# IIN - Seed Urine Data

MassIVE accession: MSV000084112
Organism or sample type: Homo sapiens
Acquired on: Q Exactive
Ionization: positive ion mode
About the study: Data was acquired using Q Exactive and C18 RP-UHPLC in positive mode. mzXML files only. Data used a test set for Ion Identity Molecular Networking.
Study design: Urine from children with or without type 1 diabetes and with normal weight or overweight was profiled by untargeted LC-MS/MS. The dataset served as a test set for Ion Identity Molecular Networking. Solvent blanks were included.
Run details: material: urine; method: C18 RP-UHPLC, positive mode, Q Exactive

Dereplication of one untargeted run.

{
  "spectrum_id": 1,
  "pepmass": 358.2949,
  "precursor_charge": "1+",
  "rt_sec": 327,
  "msms": [[85.028,100,"C4H5O2+"],[358.294,31,"C20H40NO4+ (precursor)"],[60.081,10,"C3H10N+"],[299.221,9,"C17H31O4+ (loss of C3H9N)"],[99.044,6,"C5H7O2+"]]
}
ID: Lipid: CAR 13:0 (C20H39NO4, [M+H]+).

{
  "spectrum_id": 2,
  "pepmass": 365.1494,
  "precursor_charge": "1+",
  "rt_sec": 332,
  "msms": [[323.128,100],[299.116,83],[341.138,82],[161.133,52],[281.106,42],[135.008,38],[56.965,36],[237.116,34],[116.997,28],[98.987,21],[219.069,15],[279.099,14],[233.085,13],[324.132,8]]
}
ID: Unknown.

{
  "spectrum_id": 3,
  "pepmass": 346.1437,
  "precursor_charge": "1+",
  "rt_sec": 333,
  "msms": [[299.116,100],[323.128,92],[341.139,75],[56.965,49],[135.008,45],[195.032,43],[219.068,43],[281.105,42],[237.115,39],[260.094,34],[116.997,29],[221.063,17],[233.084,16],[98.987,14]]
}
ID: No confident match or formula.

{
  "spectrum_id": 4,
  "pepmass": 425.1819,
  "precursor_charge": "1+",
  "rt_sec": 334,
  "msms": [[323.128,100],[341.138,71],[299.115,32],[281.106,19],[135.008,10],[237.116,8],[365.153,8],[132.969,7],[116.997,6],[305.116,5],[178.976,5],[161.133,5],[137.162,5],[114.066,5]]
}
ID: Unknown.

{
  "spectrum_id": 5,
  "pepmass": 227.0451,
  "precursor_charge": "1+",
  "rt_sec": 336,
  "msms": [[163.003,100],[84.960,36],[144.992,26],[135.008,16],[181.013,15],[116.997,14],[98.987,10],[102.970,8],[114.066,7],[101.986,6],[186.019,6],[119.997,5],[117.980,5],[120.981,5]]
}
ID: Not annotated.

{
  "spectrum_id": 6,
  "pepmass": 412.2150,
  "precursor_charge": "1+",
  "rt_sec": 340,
  "msms": [[122.027,100,"C3H8NO2S+"],[164.037,35,"C5H10NO3S+"],[119.085,17,"C9H11+"],[189.164,12,"C14H21+"],[76.022,12,"C2H6NS+"],[91.054,10,"C7H7+"],[133.100,9,"C10H13+"],[81.070,6,"C6H9+"],[105.069,6,"C8H9+"],[118.032,4,"C4H8NOS+"]]
}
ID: Ion C21H34NO5S+, likely [M+H]+ of C21H33NO5S; structure open. Class: Carboxylic acids and derivatives.
Possible structures for C21H33NO5S [M+H]+ (probability): CCCCCCCC=CC=CC=CC(CC(=O)O)SCC(NC(C)=O)C(=O)O (in silico): 0.14; CCCCCC=CC=CC=CC(CCCC(=O)O)SCC(NC(C)=O)C(=O)O (in silico): 0.03; something else: 0.83

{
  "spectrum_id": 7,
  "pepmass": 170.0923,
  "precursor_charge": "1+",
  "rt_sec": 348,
  "msms": [[170.093,100,"C7H12N3O2+ (precursor)"],[109.076,74,"C6H9N2+ (loss of CH3NO2)"],[95.013,60,"C5H3O2+ (loss of C2H9N3)"],[96.068,48],[124.087,40,"C6H10N3+ (loss of CH2O2)"],[100.076,34,"C5H10NO+ (loss of C2H2N2O)"],[126.102,24,"C6H12N3+ (loss of CO2)"],[84.044,21,"C4H6NO+ (loss of C3H6N2O)"],[124.039,20,"C6H6NO2+ (loss of CH6N2)"],[130.050,20],[147.025,18],[89.071,18,"C3H9N2O+ (loss of C4H3NO)"],[152.070,17],[124.076,17]]
}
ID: Ion C7H12N3O2+, likely [M+H]+ of C7H11N3O2; structure open.
Possible structures (probability): 3-methylhistidine, C[n+]1c[nH]cc1CC(N)C(=O)O as [M+H]+: 0.08; 1-Methyl-L-histidine, Cn1cnc(CC(N)C(=O)O)c1 as [M+H]+: 0.08; something else: 0.84

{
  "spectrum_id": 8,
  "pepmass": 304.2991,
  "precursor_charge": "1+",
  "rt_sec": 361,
  "msms": [[304.299,100,"C21H38N+ (precursor)"],[91.054,48,"C7H7+"],[212.237,27,"C14H30N+ (loss of C7H8)"],[58.066,11,"C3H8N+"],[84.960,7],[219.960,5],[201.234,5],[206.851,5],[131.065,5],[61.014,4],[61.040,3]]
}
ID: [M]+ of C21H38N: Benzododecinium, CCCCCCCCCCCC[N+](C)(C)Cc1ccccc1, or an isomer much like it. Class: Benzene and substituted derivatives.
Possible structures for C21H38N [M]+ (probability): Benzododecinium, CCCCCCCCCCCC[N+](C)(C)Cc1ccccc1: 0.93; something else: 0.07
